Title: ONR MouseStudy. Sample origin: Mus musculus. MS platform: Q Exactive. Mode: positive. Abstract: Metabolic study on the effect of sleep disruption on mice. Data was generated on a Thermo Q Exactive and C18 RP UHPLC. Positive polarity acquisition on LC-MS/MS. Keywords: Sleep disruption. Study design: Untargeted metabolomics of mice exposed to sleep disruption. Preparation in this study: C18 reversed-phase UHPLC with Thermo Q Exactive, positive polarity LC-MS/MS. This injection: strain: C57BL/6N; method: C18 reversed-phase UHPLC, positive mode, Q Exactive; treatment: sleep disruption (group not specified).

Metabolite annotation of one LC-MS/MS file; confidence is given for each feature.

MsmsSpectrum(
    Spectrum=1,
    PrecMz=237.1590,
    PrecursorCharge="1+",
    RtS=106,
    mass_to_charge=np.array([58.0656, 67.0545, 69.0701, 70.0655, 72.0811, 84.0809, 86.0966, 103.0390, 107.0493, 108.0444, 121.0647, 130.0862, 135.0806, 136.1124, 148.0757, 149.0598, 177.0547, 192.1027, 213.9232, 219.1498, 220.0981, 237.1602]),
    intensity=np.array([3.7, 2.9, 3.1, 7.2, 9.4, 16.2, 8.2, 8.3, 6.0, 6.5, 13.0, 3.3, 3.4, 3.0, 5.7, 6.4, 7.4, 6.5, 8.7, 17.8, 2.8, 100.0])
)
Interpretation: Best ion formula, uncertain: C13H21N2O2+.
Fragment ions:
m/z 58.0656 C3H8N+
m/z 67.0545 C5H7+
m/z 69.0701 C5H9+
m/z 70.0655 C4H8N+
m/z 72.0811 C4H10N+
m/z 84.0809 C5H10N+
m/z 86.0966 C5H12N+
m/z 107.0493 C7H7O+
m/z 108.0444 C6H6NO+
m/z 121.0647 C8H9O+
m/z 130.0862 C6H12NO2+
m/z 135.0806 C9H11O+
m/z 136.1124 C9H14N+
m/z 148.0757 C9H10NO+
m/z 149.0598 C9H9O2+
m/z 192.1027 C11H14NO2+
m/z 219.1498 C13H19N2O+
m/z 237.1602 C13H21N2O2+ precursor

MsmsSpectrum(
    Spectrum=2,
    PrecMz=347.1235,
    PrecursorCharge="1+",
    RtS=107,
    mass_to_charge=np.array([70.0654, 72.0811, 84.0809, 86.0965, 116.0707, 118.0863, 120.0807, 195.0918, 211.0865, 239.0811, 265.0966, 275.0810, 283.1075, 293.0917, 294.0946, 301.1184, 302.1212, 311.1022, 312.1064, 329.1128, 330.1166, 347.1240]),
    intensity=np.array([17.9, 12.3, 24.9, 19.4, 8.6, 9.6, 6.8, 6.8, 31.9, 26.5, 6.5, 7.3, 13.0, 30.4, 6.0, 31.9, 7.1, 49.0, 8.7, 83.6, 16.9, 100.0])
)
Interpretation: Ion C17H19N2O6+, likely [M+H]+ of C17H18N2O6; structure open.
Ranked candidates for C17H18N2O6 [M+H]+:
O=C(O)c1cc2c([nH]c3ccccc32)c(C(O)CC(O)C(O)CO)n1 (in silico) 0.18
not listed 0.82
Fragment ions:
m/z 70.0654 C4H8N+
m/z 72.0811 C4H10N+
m/z 84.0809 C5H10N+
m/z 86.0965 C5H12N+
m/z 116.0707 C5H10NO2+
m/z 118.0863 C5H12NO2+
m/z 120.0807 C8H10N+
m/z 195.0918 C13H11N2+
m/z 211.0865 C13H11N2O+
m/z 239.0811 C14H11N2O2+
m/z 265.0966 C16H13N2O2+
m/z 275.0810 C17H11N2O2+
m/z 283.1075 C16H15N2O3+
m/z 293.0917 C17H13N2O3+
m/z 301.1184 C16H17N2O4+
m/z 311.1022 C17H15N2O4+
m/z 329.1128 C17H17N2O5+
m/z 347.1240 C17H19N2O6+ precursor

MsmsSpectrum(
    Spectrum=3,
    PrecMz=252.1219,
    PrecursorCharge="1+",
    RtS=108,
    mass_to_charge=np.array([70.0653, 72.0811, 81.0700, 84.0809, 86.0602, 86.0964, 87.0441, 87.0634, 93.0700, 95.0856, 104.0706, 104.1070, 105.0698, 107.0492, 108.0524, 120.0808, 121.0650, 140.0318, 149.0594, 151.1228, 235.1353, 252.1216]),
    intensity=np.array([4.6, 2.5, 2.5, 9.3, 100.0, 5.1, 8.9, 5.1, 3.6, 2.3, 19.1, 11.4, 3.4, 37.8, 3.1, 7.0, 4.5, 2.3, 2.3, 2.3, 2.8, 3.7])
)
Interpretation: Ion C13H18NO4+, likely [M+H]+ of C13H17NO4; structure open. Likely class: Carboxylic acids and derivatives.
Ranked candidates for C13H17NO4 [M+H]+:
O=C(O)CCCNC(=O)CCc1ccc(O)cc1 (in silico) 0.21
not listed 0.79
Fragment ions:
m/z 70.0653 C4H8N+
m/z 84.0809 C5H10N+
m/z 86.0602 C4H8NO+
m/z 86.0964 C5H12N+
m/z 87.0441 C4H7O2+
m/z 104.0706 C4H10NO2+
m/z 104.1070 C5H14NO+
m/z 107.0492 C7H7O+
m/z 120.0808 C8H10N+
m/z 121.0650 C8H9O+
m/z 252.1216 C13H18NO4+ precursor

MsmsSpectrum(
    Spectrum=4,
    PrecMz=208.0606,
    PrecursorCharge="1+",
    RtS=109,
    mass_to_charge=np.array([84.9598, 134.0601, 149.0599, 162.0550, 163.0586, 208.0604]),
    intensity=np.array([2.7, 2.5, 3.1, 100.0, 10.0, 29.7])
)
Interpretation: Ion C10H10NO4+, likely [M+H]+ of C10H9NO4; structure open.
Fragment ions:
m/z 162.0550 C9H8NO2+
m/z 208.0604 C10H10NO4+ precursor

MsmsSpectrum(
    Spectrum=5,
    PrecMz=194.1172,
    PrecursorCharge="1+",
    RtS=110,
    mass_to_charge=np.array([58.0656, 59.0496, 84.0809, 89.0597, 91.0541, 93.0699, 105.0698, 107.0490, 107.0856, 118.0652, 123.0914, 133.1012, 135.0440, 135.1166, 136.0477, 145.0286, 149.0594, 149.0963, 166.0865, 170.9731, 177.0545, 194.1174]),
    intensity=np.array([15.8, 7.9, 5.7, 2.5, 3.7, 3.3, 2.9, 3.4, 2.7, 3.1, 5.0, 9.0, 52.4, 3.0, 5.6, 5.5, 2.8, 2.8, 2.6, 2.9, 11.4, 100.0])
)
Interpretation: Composition C11H16NO2+; not identified further.
Ranked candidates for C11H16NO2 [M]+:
(4-carboxyphenyl)methyl-trimethylazanium, C[N+](C)(C)Cc1ccc(C(=O)O)cc1 0.15
not listed 0.85
Fragment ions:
m/z 58.0656 C3H8N+
m/z 59.0496 C3H7O+
m/z 84.0809 C5H10N+
m/z 91.0541 C7H7+
m/z 93.0699 C7H9+
m/z 105.0698 C8H9+
m/z 107.0490 C7H7O+
m/z 107.0856 C8H11+
m/z 118.0652 C8H8N+
m/z 135.0440 C8H7O2+
m/z 135.1166 C10H15+
m/z 149.0594 C9H9O2+
m/z 149.0963 C10H13O+
m/z 166.0865 C9H12NO2+
m/z 194.1174 C11H16NO2+ precursor

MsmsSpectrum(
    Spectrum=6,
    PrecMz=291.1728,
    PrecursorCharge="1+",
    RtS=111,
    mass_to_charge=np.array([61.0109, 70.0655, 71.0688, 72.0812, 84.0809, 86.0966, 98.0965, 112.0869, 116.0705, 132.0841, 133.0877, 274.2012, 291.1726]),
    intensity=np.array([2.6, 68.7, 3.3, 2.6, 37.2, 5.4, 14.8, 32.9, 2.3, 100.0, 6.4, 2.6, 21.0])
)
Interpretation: Ion C13H27N2O3S+, likely [M+H]+ of C13H26N2O3S; structure open. Likely class: Carboxylic acids and derivatives.
Fragment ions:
m/z 70.0655 C4H8N+
m/z 84.0809 C5H10N+
m/z 86.0966 C5H12N+
m/z 98.0965 C6H12N+
m/z 132.0841 C6H14NS+
m/z 291.1726 C13H27N2O3S+ precursor

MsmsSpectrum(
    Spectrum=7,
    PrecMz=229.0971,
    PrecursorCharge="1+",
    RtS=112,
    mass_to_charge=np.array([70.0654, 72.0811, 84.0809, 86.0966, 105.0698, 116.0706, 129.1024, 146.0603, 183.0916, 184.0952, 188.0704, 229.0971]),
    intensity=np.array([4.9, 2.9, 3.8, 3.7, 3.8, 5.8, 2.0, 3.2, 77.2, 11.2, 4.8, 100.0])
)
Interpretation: Best ion formula, uncertain: C13H13N2O2+.
Ranked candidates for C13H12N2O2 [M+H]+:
CC1=NC(C(=O)O)Cc2c1[nH]c1ccccc21 0.32
not listed 0.68
Fragment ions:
m/z 70.0654 C4H8N+
m/z 105.0698 C8H9+
m/z 146.0603 C9H8NO+
m/z 183.0916 C12H11N2+
m/z 188.0704 C11H10NO2+
m/z 229.0971 C13H13N2O2+ precursor

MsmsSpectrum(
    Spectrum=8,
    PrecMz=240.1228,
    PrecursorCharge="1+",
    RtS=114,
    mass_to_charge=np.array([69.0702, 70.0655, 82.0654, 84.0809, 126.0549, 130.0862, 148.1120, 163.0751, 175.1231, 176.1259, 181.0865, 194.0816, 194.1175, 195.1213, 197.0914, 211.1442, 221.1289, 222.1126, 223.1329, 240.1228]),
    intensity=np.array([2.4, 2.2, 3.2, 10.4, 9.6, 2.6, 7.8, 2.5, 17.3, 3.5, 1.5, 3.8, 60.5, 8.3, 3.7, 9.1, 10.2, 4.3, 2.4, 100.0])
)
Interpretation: Ion C12H18NO4+, likely [M+H]+ of C12H17NO4; structure open. Likely class: Carboxylic acids and derivatives.
Fragment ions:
m/z 69.0702 C5H9+
m/z 82.0654 C5H8N+
m/z 84.0809 C5H10N+
m/z 126.0549 C6H8NO2+
m/z 130.0862 C6H12NO2+
m/z 148.1120 C10H14N+
m/z 163.0751 C10H11O2+
m/z 194.0816 C10H12NO3+
m/z 194.1175 C11H16NO2+
m/z 222.1126 C12H16NO3+
m/z 240.1228 C12H18NO4+ precursor

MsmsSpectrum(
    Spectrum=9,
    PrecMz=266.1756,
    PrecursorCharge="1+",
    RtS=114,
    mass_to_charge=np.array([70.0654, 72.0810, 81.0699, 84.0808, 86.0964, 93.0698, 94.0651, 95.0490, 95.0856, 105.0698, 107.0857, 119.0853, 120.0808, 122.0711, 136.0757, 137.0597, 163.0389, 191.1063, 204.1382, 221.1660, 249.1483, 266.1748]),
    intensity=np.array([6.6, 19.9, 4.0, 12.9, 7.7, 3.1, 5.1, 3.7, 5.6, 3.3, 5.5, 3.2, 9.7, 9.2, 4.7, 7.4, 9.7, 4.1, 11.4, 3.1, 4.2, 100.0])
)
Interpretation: Composition C15H24NO3+; not identified further.
Fragment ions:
m/z 70.0654 C4H8N+
m/z 72.0810 C4H10N+
m/z 81.0699 C6H9+
m/z 84.0808 C5H10N+
m/z 86.0964 C5H12N+
m/z 93.0698 C7H9+
m/z 94.0651 C6H8N+
m/z 95.0490 C6H7O+
m/z 95.0856 C7H11+
m/z 105.0698 C8H9+
m/z 107.0857 C8H11+
m/z 119.0853 C9H11+
m/z 120.0808 C8H10N+
m/z 136.0757 C8H10NO+
m/z 137.0597 C8H9O2+
m/z 191.1063 C12H15O2+
m/z 204.1382 C13H18NO+
m/z 249.1483 C15H21O3+
m/z 266.1748 C15H24NO3+ precursor

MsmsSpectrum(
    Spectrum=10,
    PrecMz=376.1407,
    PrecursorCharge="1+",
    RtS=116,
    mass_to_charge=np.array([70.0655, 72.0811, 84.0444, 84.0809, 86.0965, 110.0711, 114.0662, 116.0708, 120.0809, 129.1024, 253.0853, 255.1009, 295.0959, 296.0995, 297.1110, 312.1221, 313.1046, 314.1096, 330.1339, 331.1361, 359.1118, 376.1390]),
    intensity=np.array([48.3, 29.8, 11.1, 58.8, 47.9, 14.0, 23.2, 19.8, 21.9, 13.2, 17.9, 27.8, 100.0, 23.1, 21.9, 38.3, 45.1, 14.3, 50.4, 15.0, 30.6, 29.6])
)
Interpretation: Composition C19H22NO7+; not identified further.
Fragment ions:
m/z 70.0655 C4H8N+
m/z 72.0811 C4H10N+
m/z 84.0444 C4H6NO+
m/z 84.0809 C5H10N+
m/z 86.0965 C5H12N+
m/z 116.0708 C5H10NO2+
m/z 120.0809 C8H10N+
m/z 253.0853 C16H13O3+
m/z 255.1009 C16H15O3+
m/z 295.0959 C18H15O4+
m/z 297.1110 C18H17O4+
m/z 312.1221 C18H18NO4+
m/z 330.1339 C18H20NO5+
m/z 359.1118 C19H19O7+
m/z 376.1390 C19H22NO7+ precursor

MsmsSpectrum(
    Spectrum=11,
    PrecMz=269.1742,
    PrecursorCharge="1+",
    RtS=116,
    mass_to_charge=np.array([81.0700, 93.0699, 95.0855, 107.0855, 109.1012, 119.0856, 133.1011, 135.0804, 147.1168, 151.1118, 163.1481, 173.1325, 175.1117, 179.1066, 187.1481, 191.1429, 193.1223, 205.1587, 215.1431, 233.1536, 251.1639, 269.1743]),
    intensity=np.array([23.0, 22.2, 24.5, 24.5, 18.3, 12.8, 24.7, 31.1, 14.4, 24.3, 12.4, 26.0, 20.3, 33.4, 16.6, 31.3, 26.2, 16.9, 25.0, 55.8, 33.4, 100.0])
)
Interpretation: Composition C15H25O4+; not identified further.
Fragment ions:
m/z 81.0700 C6H9+
m/z 93.0699 C7H9+
m/z 95.0855 C7H11+
m/z 107.0855 C8H11+
m/z 109.1012 C8H13+
m/z 119.0856 C9H11+
m/z 135.0804 C9H11O+
m/z 147.1168 C11H15+
m/z 151.1118 C10H15O+
m/z 163.1481 C12H19+
m/z 173.1325 C13H17+
m/z 175.1117 C12H15O+
m/z 179.1066 C11H15O2+
m/z 187.1481 C14H19+
m/z 191.1429 C13H19O+
m/z 193.1223 C12H17O2+
m/z 205.1587 C14H21O+
m/z 215.1431 C15H19O+
m/z 233.1536 C15H21O2+
m/z 251.1639 C15H23O3+
m/z 269.1743 C15H25O4+ precursor

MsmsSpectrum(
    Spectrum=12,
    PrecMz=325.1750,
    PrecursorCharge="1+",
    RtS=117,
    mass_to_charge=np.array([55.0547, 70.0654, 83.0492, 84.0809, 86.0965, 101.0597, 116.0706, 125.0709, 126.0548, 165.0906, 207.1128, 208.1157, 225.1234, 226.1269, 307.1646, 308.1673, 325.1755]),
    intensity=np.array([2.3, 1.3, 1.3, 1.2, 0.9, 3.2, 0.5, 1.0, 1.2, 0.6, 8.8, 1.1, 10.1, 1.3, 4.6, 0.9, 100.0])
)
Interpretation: Best ion formula, uncertain: C16H25N2O5+.
Fragment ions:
m/z 55.0547 C4H7+
m/z 70.0654 C4H8N+
m/z 83.0492 C5H7O+
m/z 84.0809 C5H10N+
m/z 86.0965 C5H12N+
m/z 101.0597 C5H9O2+
m/z 116.0706 C5H10NO2+
m/z 125.0709 C6H9N2O+
m/z 126.0548 C6H8NO2+
m/z 165.0906 C10H13O2+
m/z 207.1128 C11H15N2O2+
m/z 225.1234 C11H17N2O3+
m/z 307.1646 C16H23N2O4+
m/z 325.1755 C16H25N2O5+ precursor

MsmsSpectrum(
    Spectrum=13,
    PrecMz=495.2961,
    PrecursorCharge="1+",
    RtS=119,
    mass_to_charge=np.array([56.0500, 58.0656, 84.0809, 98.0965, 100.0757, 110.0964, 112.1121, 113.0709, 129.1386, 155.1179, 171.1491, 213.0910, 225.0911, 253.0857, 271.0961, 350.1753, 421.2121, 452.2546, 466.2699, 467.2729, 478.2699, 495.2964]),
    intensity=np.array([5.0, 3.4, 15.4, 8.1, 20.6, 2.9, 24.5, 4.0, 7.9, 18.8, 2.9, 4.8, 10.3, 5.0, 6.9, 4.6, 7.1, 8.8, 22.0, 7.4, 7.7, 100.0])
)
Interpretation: Ion C28H39N4O4+, likely [M+H]+ of C28H38N4O4; structure open. Likely class: Macrolactams.
Ranked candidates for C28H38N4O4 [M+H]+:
O=C1CC2NCCCNCCCCN(CCCN1)C(=O)CCc1ccc(O)c(c1)Oc1ccc2cc1 (in silico) 0.18
not listed 0.82
Fragment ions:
m/z 56.0500 C3H6N+
m/z 58.0656 C3H8N+
m/z 84.0809 C5H10N+
m/z 98.0965 C6H12N+
m/z 100.0757 C5H10NO+
m/z 110.0964 C7H12N+
m/z 112.1121 C7H14N+
m/z 113.0709 C5H9N2O+
m/z 129.1386 C7H17N2+
m/z 155.1179 C8H15N2O+
m/z 171.1491 C9H19N2O+
m/z 213.0910 C14H13O2+
m/z 225.0911 C15H13O2+
m/z 253.0857 C16H13O3+
m/z 350.1753 C22H24NO3+
m/z 421.2121 C25H29N2O4+
m/z 452.2546 C26H34N3O4+
m/z 466.2699 C27H36N3O4+
m/z 478.2699 C28H36N3O4+
m/z 495.2964 C28H39N4O4+ precursor

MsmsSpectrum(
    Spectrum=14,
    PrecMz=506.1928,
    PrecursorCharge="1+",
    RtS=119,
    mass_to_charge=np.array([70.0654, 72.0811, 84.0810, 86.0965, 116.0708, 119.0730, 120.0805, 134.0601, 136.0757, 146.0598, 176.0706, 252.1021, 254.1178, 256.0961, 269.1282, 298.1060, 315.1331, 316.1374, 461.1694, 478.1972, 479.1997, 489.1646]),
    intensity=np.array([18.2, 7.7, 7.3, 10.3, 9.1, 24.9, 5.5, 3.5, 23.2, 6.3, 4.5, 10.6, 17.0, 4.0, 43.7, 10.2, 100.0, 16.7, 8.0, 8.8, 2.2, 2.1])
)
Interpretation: Ion C27H28N3O7+, likely [M+H]+ of C27H27N3O7; structure open. Likely class: Carboxylic acids and derivatives.
Ranked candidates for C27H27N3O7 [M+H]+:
NC1Cc2ccc(O)c(c2)Oc2ccc(cc2)CC(C(=O)O)NC(=O)C(Cc2ccc(O)cc2)NC1=O (in silico) 0.14
NC1Cc2ccc(cc2)Oc2cc(ccc2O)CC(C(=O)O)N=C(O)C(Cc2ccc(O)cc2)N=C1O (in silico) 0.03
not listed 0.83
Fragment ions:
m/z 70.0654 C4H8N+
m/z 72.0811 C4H10N+
m/z 84.0810 C5H10N+
m/z 86.0965 C5H12N+
m/z 116.0708 C5H10NO2+
m/z 119.0730 C8H9N+•
m/z 120.0805 C8H10N+
m/z 136.0757 C8H10NO+
m/z 146.0598 C9H8NO+
m/z 176.0706 C10H10NO2+
m/z 252.1021 C16H14NO2+
m/z 254.1178 C16H16NO2+
m/z 269.1282 C16H17N2O2+
m/z 298.1060 C17H16NO4+
m/z 315.1331 C17H19N2O4+
m/z 461.1694 C26H25N2O6+
m/z 478.1972 C26H28N3O6+

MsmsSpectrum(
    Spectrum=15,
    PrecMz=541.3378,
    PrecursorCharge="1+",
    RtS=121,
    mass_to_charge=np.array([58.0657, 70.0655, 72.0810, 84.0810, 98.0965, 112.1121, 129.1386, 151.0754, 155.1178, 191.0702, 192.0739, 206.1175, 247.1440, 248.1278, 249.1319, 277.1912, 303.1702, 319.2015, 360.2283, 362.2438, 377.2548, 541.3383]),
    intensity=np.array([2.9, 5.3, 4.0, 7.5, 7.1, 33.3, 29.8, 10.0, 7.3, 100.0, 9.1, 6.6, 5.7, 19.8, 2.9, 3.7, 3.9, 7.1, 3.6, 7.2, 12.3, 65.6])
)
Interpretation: Ion C30H45N4O5+, likely [M+H]+ of C30H44N4O5; structure open.
Fragment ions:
m/z 70.0655 C4H8N+
m/z 84.0810 C5H10N+
m/z 98.0965 C6H12N+
m/z 112.1121 C7H14N+
m/z 129.1386 C7H17N2+
m/z 151.0754 C9H11O2+
m/z 155.1178 C8H15N2O+
m/z 191.0702 C11H11O3+
m/z 206.1175 C12H16NO2+
m/z 247.1440 C14H19N2O2+
m/z 248.1278 C14H18NO3+
m/z 319.2015 C18H27N2O3+
m/z 362.2438 C20H32N3O3+
m/z 377.2548 C20H33N4O3+
m/z 541.3383 C30H45N4O5+ precursor

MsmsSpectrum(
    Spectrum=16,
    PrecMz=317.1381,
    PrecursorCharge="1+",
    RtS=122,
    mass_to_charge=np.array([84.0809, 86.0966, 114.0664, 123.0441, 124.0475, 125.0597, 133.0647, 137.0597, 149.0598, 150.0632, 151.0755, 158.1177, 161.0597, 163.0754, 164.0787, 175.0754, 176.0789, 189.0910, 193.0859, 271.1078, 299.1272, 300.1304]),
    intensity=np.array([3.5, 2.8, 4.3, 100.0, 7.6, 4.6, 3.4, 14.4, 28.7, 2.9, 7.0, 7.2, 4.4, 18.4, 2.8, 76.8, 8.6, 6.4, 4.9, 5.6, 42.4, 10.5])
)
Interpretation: Composition C18H21O5+; not identified further.
Fragment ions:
m/z 123.0441 C7H7O2+
m/z 125.0597 C7H9O2+
m/z 137.0597 C8H9O2+
m/z 149.0598 C9H9O2+
m/z 151.0755 C9H11O2+
m/z 161.0597 C10H9O2+
m/z 163.0754 C10H11O2+
m/z 175.0754 C11H11O2+
m/z 189.0910 C12H13O2+
m/z 193.0859 C11H13O3+
m/z 299.1272 C18H19O4+

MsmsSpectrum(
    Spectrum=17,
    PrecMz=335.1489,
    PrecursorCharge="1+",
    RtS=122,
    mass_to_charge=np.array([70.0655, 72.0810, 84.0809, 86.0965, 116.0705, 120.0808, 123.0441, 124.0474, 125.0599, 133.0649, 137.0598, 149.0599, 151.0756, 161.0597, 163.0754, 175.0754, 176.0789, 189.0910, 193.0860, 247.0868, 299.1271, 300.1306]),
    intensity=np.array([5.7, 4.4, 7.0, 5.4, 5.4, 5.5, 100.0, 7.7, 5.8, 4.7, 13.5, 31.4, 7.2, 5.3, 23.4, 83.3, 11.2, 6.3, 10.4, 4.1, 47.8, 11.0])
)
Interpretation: Ion C18H23O6+, likely [M+H]+ of C18H22O6; structure open.
Fragment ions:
m/z 123.0441 C7H7O2+
m/z 125.0599 C7H9O2+
m/z 133.0649 C9H9O+
m/z 137.0598 C8H9O2+
m/z 149.0599 C9H9O2+
m/z 151.0756 C9H11O2+
m/z 161.0597 C10H9O2+
m/z 163.0754 C10H11O2+
m/z 175.0754 C11H11O2+
m/z 189.0910 C12H13O2+
m/z 193.0860 C11H13O3+
m/z 299.1271 C18H19O4+

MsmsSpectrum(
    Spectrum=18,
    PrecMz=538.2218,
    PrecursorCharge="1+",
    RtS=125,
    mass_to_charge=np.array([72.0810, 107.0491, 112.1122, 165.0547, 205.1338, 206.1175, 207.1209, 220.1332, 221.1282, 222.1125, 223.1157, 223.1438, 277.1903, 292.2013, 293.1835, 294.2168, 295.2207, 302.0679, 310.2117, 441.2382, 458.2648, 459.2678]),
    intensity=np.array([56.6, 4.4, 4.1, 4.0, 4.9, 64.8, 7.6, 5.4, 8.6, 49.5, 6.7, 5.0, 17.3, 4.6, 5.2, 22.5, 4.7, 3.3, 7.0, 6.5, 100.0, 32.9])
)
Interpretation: Ion C25H36N3O8S+, likely [M+H]+ of C25H35N3O8S; structure open.
Fragment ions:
m/z 72.0810 C4H10N+
m/z 107.0491 C7H7O+
m/z 112.1122 C7H14N+
m/z 165.0547 C9H9O3+
m/z 205.1338 C12H17N2O+
m/z 206.1175 C12H16NO2+
m/z 220.1332 C13H18NO2+
m/z 221.1282 C12H17N2O2+
m/z 222.1125 C12H16NO3+
m/z 223.1438 C12H19N2O2+
m/z 277.1903 C16H25N2O2+
m/z 292.2013 C16H26N3O2+
m/z 294.2168 C16H28N3O2+
m/z 310.2117 C16H28N3O3+
m/z 441.2382 C25H33N2O5+
m/z 458.2648 C25H36N3O5+

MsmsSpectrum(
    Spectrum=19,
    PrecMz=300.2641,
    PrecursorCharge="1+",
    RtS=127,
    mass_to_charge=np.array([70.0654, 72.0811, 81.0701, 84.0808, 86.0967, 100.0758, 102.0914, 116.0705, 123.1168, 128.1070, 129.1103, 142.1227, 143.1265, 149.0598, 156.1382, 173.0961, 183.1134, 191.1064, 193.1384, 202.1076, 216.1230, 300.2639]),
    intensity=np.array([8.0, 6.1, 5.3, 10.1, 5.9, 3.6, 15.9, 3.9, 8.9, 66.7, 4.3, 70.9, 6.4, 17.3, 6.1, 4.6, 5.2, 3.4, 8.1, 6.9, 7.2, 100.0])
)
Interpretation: C16H34N3O2+ fits the precursor and fragments; [M+H]+ of C16H33N3O2. Structure not assigned.
Fragment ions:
m/z 70.0654 C4H8N+
m/z 72.0811 C4H10N+
m/z 81.0701 C6H9+
m/z 84.0808 C5H10N+
m/z 86.0967 C5H12N+
m/z 100.0758 C5H10NO+
m/z 102.0914 C5H12NO+
m/z 116.0705 C5H10NO2+
m/z 123.1168 C9H15+
m/z 128.1070 C7H14NO+
m/z 142.1227 C8H16NO+
m/z 149.0598 C9H9O2+
m/z 156.1382 C9H18NO+
m/z 300.2639 C16H34N3O2+ precursor

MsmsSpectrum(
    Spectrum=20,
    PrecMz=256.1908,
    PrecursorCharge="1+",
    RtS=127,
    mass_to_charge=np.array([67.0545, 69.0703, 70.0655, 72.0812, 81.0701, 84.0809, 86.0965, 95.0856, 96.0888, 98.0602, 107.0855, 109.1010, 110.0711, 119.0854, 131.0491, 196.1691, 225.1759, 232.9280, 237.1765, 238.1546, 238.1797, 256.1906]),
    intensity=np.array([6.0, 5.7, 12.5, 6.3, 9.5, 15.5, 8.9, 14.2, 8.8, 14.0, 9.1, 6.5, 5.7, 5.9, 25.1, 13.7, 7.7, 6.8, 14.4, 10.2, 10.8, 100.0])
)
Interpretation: Composition C14H26NO3+; not identified further.
Fragment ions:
m/z 67.0545 C5H7+
m/z 69.0703 C5H9+
m/z 70.0655 C4H8N+
m/z 72.0812 C4H10N+
m/z 81.0701 C6H9+
m/z 84.0809 C5H10N+
m/z 86.0965 C5H12N+
m/z 95.0856 C7H11+
m/z 98.0602 C5H8NO+
m/z 107.0855 C8H11+
m/z 109.1010 C8H13+
m/z 119.0854 C9H11+
m/z 131.0491 C9H7O+
m/z 196.1691 C12H22NO+
m/z 238.1797 C14H24NO2+
m/z 256.1906 C14H26NO3+ precursor

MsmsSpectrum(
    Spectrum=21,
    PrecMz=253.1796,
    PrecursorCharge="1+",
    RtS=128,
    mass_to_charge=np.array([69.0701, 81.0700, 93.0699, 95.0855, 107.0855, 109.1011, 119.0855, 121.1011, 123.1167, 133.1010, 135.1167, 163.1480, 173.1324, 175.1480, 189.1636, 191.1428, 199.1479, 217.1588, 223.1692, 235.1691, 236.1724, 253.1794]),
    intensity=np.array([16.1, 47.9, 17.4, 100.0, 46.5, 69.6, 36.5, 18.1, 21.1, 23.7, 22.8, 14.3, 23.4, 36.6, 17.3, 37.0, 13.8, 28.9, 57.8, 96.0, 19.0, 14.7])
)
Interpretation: Composition C15H25O3+; not identified further.
Fragment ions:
m/z 69.0701 C5H9+
m/z 81.0700 C6H9+
m/z 93.0699 C7H9+
m/z 95.0855 C7H11+
m/z 107.0855 C8H11+
m/z 109.1011 C8H13+
m/z 119.0855 C9H11+
m/z 123.1167 C9H15+
m/z 135.1167 C10H15+
m/z 163.1480 C12H19+
m/z 173.1324 C13H17+
m/z 175.1480 C13H19+
m/z 189.1636 C14H21+
m/z 191.1428 C13H19O+
m/z 199.1479 C15H19+
m/z 217.1588 C15H21O+
m/z 223.1692 C14H23O2+
m/z 235.1691 C15H23O2+
m/z 253.1794 C15H25O3+ precursor

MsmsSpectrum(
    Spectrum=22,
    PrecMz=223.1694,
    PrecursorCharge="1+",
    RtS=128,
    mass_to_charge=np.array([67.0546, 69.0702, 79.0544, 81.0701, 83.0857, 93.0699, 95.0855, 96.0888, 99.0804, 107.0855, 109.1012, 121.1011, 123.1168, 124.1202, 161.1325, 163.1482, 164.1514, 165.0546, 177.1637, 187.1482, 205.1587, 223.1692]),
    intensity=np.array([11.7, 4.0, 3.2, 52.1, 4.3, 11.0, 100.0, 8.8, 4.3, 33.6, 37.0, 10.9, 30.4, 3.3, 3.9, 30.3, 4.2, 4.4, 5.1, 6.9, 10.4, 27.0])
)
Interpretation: Composition C14H23O2+; not identified further.
Fragment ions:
m/z 67.0546 C5H7+
m/z 81.0701 C6H9+
m/z 83.0857 C6H11+
m/z 93.0699 C7H9+
m/z 95.0855 C7H11+
m/z 99.0804 C6H11O+
m/z 107.0855 C8H11+
m/z 109.1012 C8H13+
m/z 123.1168 C9H15+
m/z 163.1482 C12H19+
m/z 177.1637 C13H21+
m/z 187.1482 C14H19+
m/z 205.1587 C14H21O+
m/z 223.1692 C14H23O2+ precursor

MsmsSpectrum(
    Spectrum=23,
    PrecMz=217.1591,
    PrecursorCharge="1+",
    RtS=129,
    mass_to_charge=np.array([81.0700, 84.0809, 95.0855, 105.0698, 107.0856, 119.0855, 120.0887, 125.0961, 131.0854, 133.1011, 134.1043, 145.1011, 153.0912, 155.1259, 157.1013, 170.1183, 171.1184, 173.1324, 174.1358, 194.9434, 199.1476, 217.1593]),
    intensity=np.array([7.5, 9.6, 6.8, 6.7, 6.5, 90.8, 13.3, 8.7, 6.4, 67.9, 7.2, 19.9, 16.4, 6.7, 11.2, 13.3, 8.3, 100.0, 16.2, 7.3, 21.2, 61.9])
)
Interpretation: Composition C15H21O+; not identified further.
Fragment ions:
m/z 81.0700 C6H9+
m/z 95.0855 C7H11+
m/z 105.0698 C8H9+
m/z 107.0856 C8H11+
m/z 119.0855 C9H11+
m/z 125.0961 C8H13O+
m/z 131.0854 C10H11+
m/z 145.1011 C11H13+
m/z 157.1013 C12H13+
m/z 173.1324 C13H17+
m/z 199.1476 C15H19+
m/z 217.1593 C15H21O+ precursor

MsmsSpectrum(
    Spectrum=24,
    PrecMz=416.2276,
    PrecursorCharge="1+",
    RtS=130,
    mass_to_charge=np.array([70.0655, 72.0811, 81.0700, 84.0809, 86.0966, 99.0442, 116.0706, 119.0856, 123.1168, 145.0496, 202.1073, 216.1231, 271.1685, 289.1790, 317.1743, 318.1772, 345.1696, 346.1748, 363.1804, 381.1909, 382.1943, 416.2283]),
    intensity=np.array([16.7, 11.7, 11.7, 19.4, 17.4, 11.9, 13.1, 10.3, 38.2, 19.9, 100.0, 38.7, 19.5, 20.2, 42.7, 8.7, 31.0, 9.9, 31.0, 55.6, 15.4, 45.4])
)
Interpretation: Composition C20H34NO8+; not identified further.
Fragment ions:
m/z 81.0700 C6H9+
m/z 99.0442 C5H7O2+
m/z 119.0856 C9H11+
m/z 123.1168 C9H15+
m/z 145.0496 C6H9O4+
m/z 202.1073 C9H16NO4+
m/z 216.1231 C10H18NO4+
m/z 271.1685 C18H23O2+
m/z 289.1790 C18H25O3+
m/z 317.1743 C19H25O4+
m/z 345.1696 C20H25O5+
m/z 363.1804 C20H27O6+
m/z 381.1909 C20H29O7+
m/z 416.2283 C20H34NO8+ precursor

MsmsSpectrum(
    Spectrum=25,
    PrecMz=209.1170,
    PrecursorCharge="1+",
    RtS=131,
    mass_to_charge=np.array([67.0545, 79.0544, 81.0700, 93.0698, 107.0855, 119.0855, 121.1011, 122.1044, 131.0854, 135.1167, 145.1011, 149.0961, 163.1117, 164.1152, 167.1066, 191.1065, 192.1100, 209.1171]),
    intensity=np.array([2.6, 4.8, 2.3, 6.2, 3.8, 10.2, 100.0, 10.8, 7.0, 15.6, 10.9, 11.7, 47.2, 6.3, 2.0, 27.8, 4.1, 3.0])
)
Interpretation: Composition C12H17O3+; not identified further.
Fragment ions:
m/z 79.0544 C6H7+
m/z 93.0698 C7H9+
m/z 119.0855 C9H11+
m/z 131.0854 C10H11+
m/z 135.1167 C10H15+
m/z 145.1011 C11H13+
m/z 149.0961 C10H13O+
m/z 163.1117 C11H15O+
m/z 191.1065 C12H15O2+
m/z 209.1171 C12H17O3+ precursor
